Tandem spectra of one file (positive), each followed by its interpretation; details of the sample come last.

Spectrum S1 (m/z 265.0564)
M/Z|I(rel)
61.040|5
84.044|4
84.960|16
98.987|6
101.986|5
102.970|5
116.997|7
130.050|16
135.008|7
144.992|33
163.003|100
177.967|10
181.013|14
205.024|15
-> No annotation. RT 11 s.

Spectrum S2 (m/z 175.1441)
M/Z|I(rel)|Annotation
60.056|12|
61.040|5|
70.065|18|C4H8N+ (loss of C4H11NO2)
84.081|100|C5H10N+ (loss of C3H9NO2)
87.044|5|C4H7O2+ (loss of C4H12N2)
88.039|6|C3H6NO2+ (loss of C5H13N)
114.055|5|
115.039|4|
116.071|14|C5H10NO2+ (loss of C3H9N)
130.086|77|C6H12NO2+ (loss of C2H7N)
130.097|12|
130.123|17|C7H16NO+ (loss of CH3NO)
134.019|8|
175.144|41|C8H19N2O2+ precursor
-> Likely formula C8H18N2O2 ([M+H]+, ion C8H19N2O2+). Class: Carboxylic acids and derivatives. RT 16 s.

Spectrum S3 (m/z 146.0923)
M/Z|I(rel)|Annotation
82.065|9|
84.044|10|
84.081|14|
86.060|9|C4H8NO+ (loss of CH4N2O)
86.096|3|
87.044|7|C4H7O2+ (loss of CH5N3)
100.076|61|
101.071|5|C4H9N2O+ (loss of CH3NO)
104.071|100|C4H10NO2+ (loss of CH2N2)
105.074|2|
128.070|3|
130.050|7|
130.086|4|
146.092|41|C5H12N3O2+ precursor
-> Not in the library, but it fragments like Creatine (CN(CC(=O)O)C(=N)N) offset by +14.0157 = +CH2. Likely C5H11N3O2, observed as [M+H]+. Suggests one more CH2 (methylated form or homolog). The formula is firmer than the structure. RT 17 s.

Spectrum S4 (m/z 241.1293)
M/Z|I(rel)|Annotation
109.076|70|C6H9N2+ (loss of C4H8N2O3)
110.071|12|C5H8N3+ (loss of C5H9NO3)
114.066|43|
124.087|13|C6H10N3+ (loss of C4H7NO3)
126.103|30|C6H12N3+ (loss of C4H5NO3)
129.066|53|
153.066|14|C7H9N2O2+ (loss of C3H8N2O)
170.092|56|C7H12N3O2+ (loss of C3H5NO)
197.140|11|C9H17N4O+ (loss of CO2)
198.997|30|
200.052|11|
217.007|12|
224.103|21|C10H14N3O3+ (loss of NH3)
241.130|100|C10H17N4O3+ precursor
-> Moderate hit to Anserine, Cn1cncc1CC(NC(=O)CCN)C(=O)O; C10H16N4O3 as [M+H]+. The formula is firmer than the structure. Class: Organic acids and derivatives > Peptidomimetics. RT 19 s.

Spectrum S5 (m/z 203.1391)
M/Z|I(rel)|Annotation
70.065|23|C4H8N+ (loss of C5H11NO3)
84.081|18|C5H10N+ (loss of C4H9NO3)
85.028|9|C4H5O2+ (loss of C5H14N2O)
88.087|17|
98.096|15|C6H12N+ (loss of C3H7NO3)
100.076|100|C5H10NO+ (loss of C4H9NO2)
116.071|27|C5H10NO2+ (loss of C4H9NO)
126.091|13|C7H12NO+ (loss of C2H7NO2)
130.086|9|C6H12NO2+ (loss of C3H7NO)
143.118|17|C7H15N2O+ (loss of C2H4O2)
158.129|12|
161.128|7|C7H17N2O2+ (loss of C2H2O)
172.108|8|
203.138|24|C9H19N2O3+ precursor
-> Ion formula C9H19N2O3+; adduct and structure open. RT 20 s.

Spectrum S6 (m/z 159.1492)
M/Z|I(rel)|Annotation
57.034|4|C3H5O+ (loss of C5H14N2)
60.081|3|C3H10N+ (loss of C5H9NO)
69.070|4|C5H9+ (loss of C3H10N2O)
74.060|3|C3H8NO+ (loss of C5H11N)
86.060|15|C4H8NO+ (*CNC(=O)CC)
86.096|100|C5H12N+ (*CCCCCN)
87.100|3|
98.060|6|
100.076|3|
101.060|6|
103.123|4|C5H15N2+ (*NCCCCCN)
142.087|2|
142.123|45|C8H16NO+ (loss of NH3)
159.149|35|C8H19N2O+ precursor
-> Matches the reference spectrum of C3:0 Cadaverine. Formula C8H18N2O, ion [M+H]+, structure CCC(=O)NCCCCCN. RT 21 s.

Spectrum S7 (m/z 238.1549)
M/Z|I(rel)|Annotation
84.081|14|C5H10N+ (loss of C7H10N2O2)
86.097|5|C5H12N+ (loss of C7H8N2O2)
107.049|2|
109.076|8|C6H9N2+ (loss of C6H11NO2)
121.076|3|
130.086|3|
146.060|10|C9H8NO+ (loss of C3H12N2O)
147.064|3|
177.139|4|
193.134|100|C11H17N2O+ (loss of CH3NO)
194.137|5|
220.083|3|
221.129|5|C12H17N2O2+ (loss of NH3)
238.155|86|C12H20N3O2+ precursor
-> Ion formula C12H20N3O2+; adduct and structure open. Class: Carboxylic acids and derivatives. RT 21 s.

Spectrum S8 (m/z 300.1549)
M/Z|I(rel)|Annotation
85.028|8|C4H5O2+
95.060|22|C5H7N2+
112.087|7|C5H10N3+ (loss of C8H12O5)
114.066|2|
121.065|3|
124.076|3|
150.103|13|C8H12N3+ (loss of C5H10O5)
168.113|100|C8H14N3O+ (loss of C5H8O4)
169.117|4|
300.155|9|C13H22N3O5+ precursor
-> Likely formula C13H21N3O5 ([M+H]+, ion C13H22N3O5+). RT 22 s.
Ranked candidates for C13H21N3O5 [M+H]+: 0.35 CCC(=O)NCCc1cn(C2OC(CO)C(O)C2O)cn1; 0.65 none of these

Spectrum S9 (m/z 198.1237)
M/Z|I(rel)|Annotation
70.065|4|C4H8N+ (loss of C5H8N2O2)
85.065|5|C5H9O+ (loss of C4H7N3O)
110.071|14|C5H8N3+ (loss of C4H8O2)
112.076|4|
114.066|100|C4H8N3O+ (loss of C5H8O)
121.065|5|C8H9O+ (loss of CH7N3O)
152.082|9|C7H10N3O+ (loss of C2H6O)
156.064|7|
156.077|6|C6H10N3O2+ (loss of C3H6)
163.087|4|
171.088|21|
180.102|4|
181.097|3|
198.124|28|C9H16N3O2+ precursor
-> Ion formula C9H16N3O2+; adduct and structure open. RT 23 s.

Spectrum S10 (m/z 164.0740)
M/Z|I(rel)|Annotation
61.011|25|C2H5S+ (loss of C4H9NO2)
73.011|3|
87.044|29|C4H7O2+ (loss of C2H7NS)
100.076|30|C5H10NO+ (loss of CH4OS)
101.006|9|C4H5OS+ (loss of C2H9NO)
103.039|2|
119.016|51|C4H7O2S+ (loss of C2H7N)
119.049|3|
123.044|8|
147.047|100|C6H11O2S+ (loss of NH3)
148.051|4|
-> Ion formula C6H14NO2S+; adduct and structure open. Class: Carboxylic acids and derivatives. RT 24 s.

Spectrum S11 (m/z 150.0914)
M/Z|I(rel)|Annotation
56.050|2|C3H6N+ (loss of C6H6O)
72.045|2|C3H6NO+ (loss of C6H6)
76.076|6|
86.060|13|C4H8NO+ (loss of C5H4)
89.060|5|
91.054|2|C7H7+ (loss of C2H5NO)
104.053|2|
110.035|2|
119.049|1|C8H7O+ (loss of CH5N)
122.060|1|C7H8NO+ (loss of C2H4)
126.055|1|
132.066|1|
133.032|2|
150.091|100|C9H12NO+ precursor
-> Ion formula C9H12NO+; adduct and structure open. RT 24 s.

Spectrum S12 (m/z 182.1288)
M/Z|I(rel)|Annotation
91.054|8|C7H7+ (loss of C2H9N3O)
95.060|54|C5H7N2+ (loss of C4H9NO)
109.076|51|C6H9N2+ (loss of C3H7NO)
112.087|26|C5H10N3+ (loss of C4H6O)
119.049|24|
123.044|38|
124.076|9|C7H10NO+ (loss of C2H6N2)
126.103|14|C6H12N3+ (loss of C3H4O)
136.076|100|C8H10NO+ (loss of CH6N2)
147.044|19|
164.071|6|
164.118|15|C9H14N3+ (loss of H2O)
165.055|38|
182.129|40|C9H16N3O+ precursor
-> Ion formula C9H16N3O+; adduct and structure open. RT 25 s.

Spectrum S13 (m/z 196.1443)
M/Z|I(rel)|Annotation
109.076|100|C6H9N2+ (loss of C4H9NO)
110.079|3|
121.028|4|
126.103|35|C6H12N3+ (loss of C4H6O)
168.102|2|
178.134|11|C10H16N3+ (loss of H2O)
179.118|2|
196.145|41|C10H18N3O+ precursor
-> Likely formula C10H17N3O ([M+H]+, ion C10H18N3O+). RT 26 s.
Ranked candidates for C10H17N3O [M+H]+: 0.43 N-[2-(2-methyl-1H-imidazol-5-yl)ethyl]butanamide, CCCC(=O)NCCc1cnc(C)[nH]1; 0.57 none of these

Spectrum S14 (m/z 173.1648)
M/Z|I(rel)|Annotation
69.070|3|
71.049|8|C4H7O+ (loss of C5H14N2)
72.081|10|C4H10N+ (loss of C5H11NO)
86.097|100|C5H12N+ (loss of C4H9NO)
87.100|3|
98.060|4|
100.076|19|C5H10NO+ (loss of C4H11N)
103.123|8|C5H15N2+ (loss of C4H6O)
114.091|49|C6H12NO+ (loss of C3H9N)
116.071|5|
131.118|24|C6H15N2O+ (loss of C3H6)
156.103|4|
156.138|39|C9H18NO+ (loss of NH3)
173.165|42|C9H21N2O+ precursor
-> Likely formula C9H20N2O ([M+H]+, ion C9H21N2O+). Class: Carboximidic acids and derivatives. RT 29 s.
Ranked candidates for C9H20N2O [M+H]+: 0.10 N-(5-aminopentyl)butanamide, CCCC(=O)NCCCCCN (in silico); 0.09 N-(5-aminopentyl)-2-methylpropanamide, CC(C)C(=O)NCCCCCN; 0.81 none of these

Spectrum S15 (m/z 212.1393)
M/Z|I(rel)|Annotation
69.070|5|C5H9+ (loss of C5H9N3O2)
70.065|8|C4H8N+ (loss of C6H10N2O2)
86.060|4|
99.080|74|C6H11O+ (loss of C4H7N3O)
111.044|4|
114.066|100|C4H8N3O+ (loss of C6H10O)
124.087|3|
170.080|5|
177.102|6|C10H13N2O+ (loss of H2O + NH3)
180.113|7|C9H14N3O+ (loss of CH4O)
185.103|16|
195.112|5|C10H15N2O2+ (loss of NH3)
195.149|3|
212.141|6|C10H18N3O2+ precursor
-> Ion formula C10H18N3O2+; adduct and structure open. RT 35 s.

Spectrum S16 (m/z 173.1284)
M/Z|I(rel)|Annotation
70.065|7|C4H8N+ (loss of C4H9NO2)
81.070|10|C6H9+ (loss of C2H8N2O2)
84.081|7|C5H10N+ (loss of C3H7NO2)
85.029|22|C4H5O2+ (loss of C4H12N2)
86.097|15|C5H12N+ (loss of C3H5NO2)
99.092|27|C5H11N2+ (loss of C3H6O2)
100.076|100|C5H10NO+ (loss of C3H7NO)
109.065|16|C7H9O+ (loss of CH8N2O)
114.091|7|C6H12NO+ (loss of C2H5NO)
116.071|17|C5H10NO2+ (loss of C3H7N)
117.102|23|C5H13N2O+ (loss of C3H4O)
137.060|16|
156.011|29|
156.138|8|
-> Likely formula C8H16N2O2 ([M+H]+, ion C8H17N2O2+). Class: Carboxylic acids and derivatives. RT 35 s.
Ranked candidates for C8H16N2O2 [M+H]+: 0.20 N-(3-acetamidopropyl)propanamide, CCC(=O)NCCCNC(C)=O; 0.13 CCC(=O)NCCCCNC=O (in silico); 0.05 N-[2-(propanoylamino)ethyl]propanamide, CCC(=O)NCCNC(=O)CC; 0.04 N-(4-acetamidobutyl)acetamide, CC(=O)NCCCCNC(C)=O; 0.58 none of these

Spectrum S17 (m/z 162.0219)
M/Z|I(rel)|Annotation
55.055|7|C4H7+ (loss of CHNO3S)
68.050|13|C4H6N+ (loss of CH2O3S)
72.081|13|
74.006|20|C2H4NS+ (loss of C3H4O3)
74.024|25|C2H4NO2+ (loss of C3H4OS)
74.990|8|C2H3OS+ (loss of C3H5NO2)
92.016|12|C2H6NOS+ (loss of C3H2O2)
100.076|6|
101.079|9|
102.985|6|C3H3O2S+ (loss of C2H5NO)
116.016|100|C4H6NOS+ (loss of CH2O2)
120.011|21|C3H6NO2S+ (loss of C2H2O)
120.995|58|C3H5O3S+ (loss of C2H3N)
162.022|73|C5H8NO3S+ precursor
-> Ion formula C5H8NO3S+; adduct and structure open. RT 36 s.

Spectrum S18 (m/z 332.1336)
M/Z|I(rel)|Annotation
69.034|10|C4H5O+
85.028|100|C4H5O2+
97.028|20|C5H5O2+
107.049|31|C7H7O+
111.044|11|C6H7O2+
127.039|27|C6H7O3+
129.055|19|C6H9O3+
139.039|17|C7H7O3+ (loss of C7H15NO5)
145.050|39|C6H9O4+ (loss of C8H13NO4)
153.055|17|C8H9O3+ (loss of C6H13NO5)
157.050|33|C7H9O4+ (loss of C7H13NO4)
162.022|11|
180.087|11|C6H14NO5+ (loss of C8H8O3)
213.076|18|C10H13O5+ (loss of C4H9NO3)
-> Ion formula C14H22NO8+; adduct and structure open. RT 36 s.

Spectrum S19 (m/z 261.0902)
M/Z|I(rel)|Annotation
58.066|6|C3H8N+
76.076|100|C3H10NO+ (loss of C7H7NO3S)
84.044|10|C4H6NO+ (loss of C6H11NO3S)
85.028|10|C4H5O2+ (loss of C6H12N2O2S)
86.097|10|C5H12N+ (loss of C5H5NO4S)
98.060|71|C5H8NO+ (loss of C5H9NO3S)
122.027|14|C3H8NO2S+ (loss of C7H9NO2)
130.050|13|C5H8NO3+ (loss of C5H9NOS)
132.066|7|C5H10NO3+ (loss of C5H7NOS)
156.048|8|C7H10NOS+ (loss of C3H7NO3)
164.038|8|C5H10NO3S+ (loss of C5H7NO)
173.074|12|C7H13N2OS+ (loss of C3H4O3)
202.053|30|C8H12NO3S+ (loss of C2H5NO)
219.080|11|C8H15N2O3S+ (loss of C2H2O)
-> Likely formula C10H16N2O4S ([M+H]+, ion C10H17N2O4S+). RT 38 s.

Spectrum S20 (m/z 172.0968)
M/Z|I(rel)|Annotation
60.045|71|C2H6NO+ (loss of C6H8O2)
69.070|14|C5H9+ (loss of C3H5NO3)
72.081|19|C4H10N+ (loss of C4H4O3)
74.024|91|C2H4NO2+ (loss of C6H10O)
76.039|12|C2H6NO2+ (loss of C6H8O)
84.081|66|C5H10N+ (loss of C3H4O3)
95.049|14|C6H7O+ (loss of C2H7NO2)
113.060|35|C6H9O2+ (loss of C2H5NO)
116.071|10|C5H10NO2+ (loss of C3H4O)
126.091|61|C7H12NO+ (loss of CH2O2)
130.086|100|C6H12NO2+ (loss of C2H2O)
154.086|29|C8H12NO2+ (loss of H2O)
156.138|13|
172.097|61|C8H14NO3+ precursor
-> Ion formula C8H14NO3+; adduct and structure open. RT 43 s.

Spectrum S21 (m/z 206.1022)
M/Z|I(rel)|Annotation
111.044|18|C6H7O2+ (loss of C2H9NO3)
129.055|100|C6H9O3+ (loss of C2H7NO2)
130.058|3|
135.044|4|C8H7O2+ (loss of H9NO3)
153.055|2|
160.076|2|
171.065|9|C8H11O4+ (loss of H2O + NH3)
189.076|8|C8H13O5+ (loss of NH3)
-> Ion formula C8H16NO5+; adduct and structure open. RT 45 s.

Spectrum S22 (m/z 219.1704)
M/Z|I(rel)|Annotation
61.040|8|
70.065|7|C4H8N+ (loss of C6H15NO3)
72.081|7|C4H10N+ (loss of C6H13NO3)
90.055|5|C3H8NO2+ (loss of C7H15NO)
100.076|100|C5H10NO+ (loss of C5H13NO2)
114.091|8|C6H12NO+ (loss of C4H11NO2)
118.086|6|C5H12NO2+ (loss of C5H11NO)
133.076|4|
137.096|5|C9H13O+ (loss of CH10N2O2)
158.097|10|
160.097|4|C7H14NO3+ (loss of C3H9N)
165.091|5|
174.113|12|C8H16NO3+ (loss of C2H7N)
175.123|16|
-> Likely formula C10H19NO3 ([M+NH4]+, ion C10H23N2O3+). RT 47 s.

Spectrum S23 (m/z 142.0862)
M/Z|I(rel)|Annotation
55.055|7|C4H7+ (loss of C3H5NO2)
71.049|16|C4H7O+ (loss of C3H5NO)
72.081|100|C4H10N+ (loss of C3H2O2)
85.065|9|C5H9O+ (loss of C2H3NO)
95.060|48|
96.081|15|C6H10N+ (loss of CH2O2)
98.024|9|C4H4NO2+ (loss of C3H8)
100.076|12|C5H10NO+ (loss of C2H2O)
107.085|7|
114.066|10|
114.091|22|C6H12NO+ (loss of CO)
124.076|15|C7H10NO+ (loss of H2O)
126.091|7|
142.086|33|C7H12NO2+ precursor
-> Ion formula C7H12NO2+; adduct and structure open. RT 48 s.

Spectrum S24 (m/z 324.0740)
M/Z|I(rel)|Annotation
70.065|11|
116.071|9|
117.070|12|C9H9+
127.075|11|C7H11O2+ (loss of C4H7NO6S)
131.049|100|C9H7O+ (loss of C2H11NO7S)
149.060|36|C9H9O2+ (loss of C2H9NO6S)
163.075|10|C10H11O2+ (loss of CH7NO6S)
166.086|26|C9H12NO2+ (loss of C2H6O6S)
191.070|9|
209.079|13|
229.016|54|C9H9O5S+ (loss of C2H9NO3)
243.032|9|C10H11O5S+ (loss of CH7NO3)
289.037|39|C11H13O7S+ (loss of H2O + NH3)
306.094|8|
-> Ion formula C11H18NO8S+; adduct and structure open. RT 57 s.

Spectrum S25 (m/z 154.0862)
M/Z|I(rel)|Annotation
81.070|32|C6H9+ (loss of C2H3NO2)
93.070|18|C7H9+ (loss of CH3NO2)
95.060|13|
108.081|14|C7H10N+ (loss of CH2O2)
109.065|30|C7H9O+ (loss of CH3NO)
110.060|16|C6H8NO+ (loss of C2H4O)
111.044|19|C6H7O2+ (loss of C2H5N)
126.055|21|C6H8NO2+ (loss of C2H4)
126.091|21|C7H12NO+ (loss of CO)
135.091|22|
136.039|23|
136.076|43|C8H10NO+ (loss of H2O)
137.060|16|C8H9O2+ (loss of NH3)
154.086|100|C8H12NO2+ precursor
-> Ion formula C8H12NO2+; adduct and structure open. RT 58 s.

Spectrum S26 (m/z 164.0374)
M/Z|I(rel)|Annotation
69.034|9|C4H5O+ (loss of CH5NO2S)
76.022|50|C2H6NS+ (loss of C3H4O3)
84.960|10|
91.054|11|
100.076|18|C5H10NO+ (loss of O2S)
105.001|15|C3H5O2S+ (loss of C2H5NO)
118.065|10|
122.027|100|C3H8NO2S+ (loss of C2H2O)
122.060|10|
124.039|19|
132.044|13|
135.055|22|
141.025|9|
147.045|14|
-> Likely formula C5H9NO3S ([M+H]+, ion C5H10NO3S+). Class: Carboxylic acids and derivatives. RT 59 s.
Ranked candidates for C5H9NO3S [M+H]+: 0.28 N-acetyl-l-cysteine, CC(=O)NC(CS)C(=O)O; 0.08 S-Acetyl-Cysteine, CC(=O)SCC(N)C(=O)O; 0.64 none of these

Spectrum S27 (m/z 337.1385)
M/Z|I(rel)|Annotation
81.070|13|C6H9+
85.065|23|C5H9O+
109.065|17|C7H9O+
120.081|35|C8H10N+
127.075|100|C7H11O2+
130.065|9|C9H8N+
146.060|18|C9H8NO+ (loss of C7H13NO5)
156.081|10|C11H10N+ (loss of C5H11NO6)
162.055|9|C9H8NO2+ (loss of C7H13NO4)
166.086|16|C9H12NO2+ (loss of C7H9NO4)
188.071|36|C11H10NO2+ (loss of C5H11NO4)
229.097|27|C13H13N2O2+ (loss of C3H8O4)
235.108|9|C12H15N2O3+ (loss of C4H6O3)
302.101|13|C16H16NO5+ (loss of H2O + NH3)
-> Likely formula C16H20N2O6 ([M+H]+, ion C16H21N2O6+). RT 59 s.

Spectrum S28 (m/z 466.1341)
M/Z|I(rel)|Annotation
119.049|5|C8H7O+
121.028|6|C7H5O2+
123.044|9|C7H7O2+
139.039|100|C7H7O3+
146.060|8|C9H8NO+
151.039|4|C8H7O3+
152.070|6|C8H10NO2+
188.071|38|C11H10NO2+
205.097|12|
245.081|4|C14H13O4+
272.091|16|C15H14NO4+ (loss of C6H10O7)
273.075|8|C15H13O5+ (loss of C6H11NO6)
290.102|11|C15H16NO5+ (loss of C6H8O6)
466.135|8|C21H24NO11+ precursor
-> Likely formula C21H23NO11 ([M+H]+, ion C21H24NO11+). Class: Flavonoids. RT 60 s.

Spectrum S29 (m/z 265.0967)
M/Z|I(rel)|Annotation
120.044|29|C7H6NO+ (loss of C9H7NO)
130.050|14|
132.044|96|C8H6NO+ (loss of C8H7NO)
133.052|8|
134.060|18|C8H8NO+ (loss of C8H5NO)
146.060|29|C9H8NO+ (loss of C7H5NO)
162.055|33|C9H8NO2+ (loss of C7H5N)
163.003|24|
188.071|100|C11H10NO2+ (loss of C5H3N)
190.050|8|
205.097|19|
247.087|71|C16H11N2O+ (loss of H2O)
248.090|7|
265.095|19|C16H13N2O2+ precursor
-> Likely formula C16H12N2O2 ([M+H]+, ion C16H13N2O2+). RT 60 s.
Ranked candidates for C16H12N2O2 [M+H]+: 0.29 2-(3-oxo-1,2-dihydroindol-2-yl)-1,2-dihydroindol-3-one, O=C1c2ccccc2NC1C1Nc2ccccc2C1=O; 0.05 3-(2-oxo-1,3-dihydroindol-3-yl)-1,3-dihydroindol-2-one, O=C1Nc2ccccc2C1C1C(=O)Nc2ccccc21; 0.04 1-(3-oxo-1,2-dihydroindol-2-yl)-2H-indol-3-one, O=C1CN(C2Nc3ccccc3C2=O)c2ccccc21; 0.62 none of these

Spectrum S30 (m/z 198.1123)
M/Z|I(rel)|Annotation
70.065|33|C4H8N+ (loss of C6H8O3)
93.070|16|C7H9+ (loss of C3H7NO3)
95.085|19|C7H11+ (loss of C3H5NO3)
123.080|17|C8H11O+ (loss of C2H5NO2)
135.080|18|C9H11O+ (loss of CH5NO2)
138.091|18|C8H12NO+ (loss of C2H4O2)
140.070|75|C7H10NO2+ (loss of C3H6O)
151.075|23|C9H11O2+ (loss of CH5NO)
151.086|32|
152.081|34|
152.107|38|C9H14NO+ (loss of CH2O2)
153.139|52|
180.102|100|C10H14NO2+ (loss of H2O)
198.112|62|C10H16NO3+ precursor
-> Ion formula C10H16NO3+; adduct and structure open. RT 61 s.

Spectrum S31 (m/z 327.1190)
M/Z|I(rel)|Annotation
72.081|19|C4H10N+
85.028|39|C4H5O2+
103.039|45|C4H7O3+
110.060|18|C6H8NO+
120.044|100|C7H6NO+
132.044|32|C8H6NO+ (loss of C6H13NO6)
150.055|22|C8H8NO2+ (loss of C6H11NO5)
152.071|25|C8H10NO2+ (loss of C6H9NO5)
165.055|10|C9H9O3+ (loss of C5H10N2O4)
166.086|10|C9H12NO2+ (loss of C5H7NO5)
195.076|30|C9H11N2O3+ (loss of C5H8O4)
198.055|34|C12H8NO2+ (loss of C2H11NO5)
216.066|16|C12H10NO3+ (loss of C2H9NO4)
273.087|10|C14H13N2O4+ (loss of 3 H2O)
-> Likely formula C14H18N2O7 ([M+H]+, ion C14H19N2O7+). RT 63 s.

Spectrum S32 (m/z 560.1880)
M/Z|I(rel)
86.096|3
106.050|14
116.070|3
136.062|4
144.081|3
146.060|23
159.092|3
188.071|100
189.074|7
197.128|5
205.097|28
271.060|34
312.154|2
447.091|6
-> No annotation. RT 63 s.

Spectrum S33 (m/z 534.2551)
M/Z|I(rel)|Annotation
106.050|5|C3H8NO3+
144.081|2|
146.060|17|C9H8NO+
159.092|3|
188.070|100|C11H10NO2+
189.074|6|
205.097|33|C11H13N2O2+
-> Ion formula C25H36N5O8+; adduct and structure open. RT 64 s.

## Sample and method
Organism: Homo sapiens
Instrument: Q Exactive
Preparation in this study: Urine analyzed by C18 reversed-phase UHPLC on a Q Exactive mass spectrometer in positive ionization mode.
Method: C18 RP-UHPLC positive mode, Q Exactive
Clinical group: type 1 diabetes
Material: urine
Project: SEED Grants - - Urine
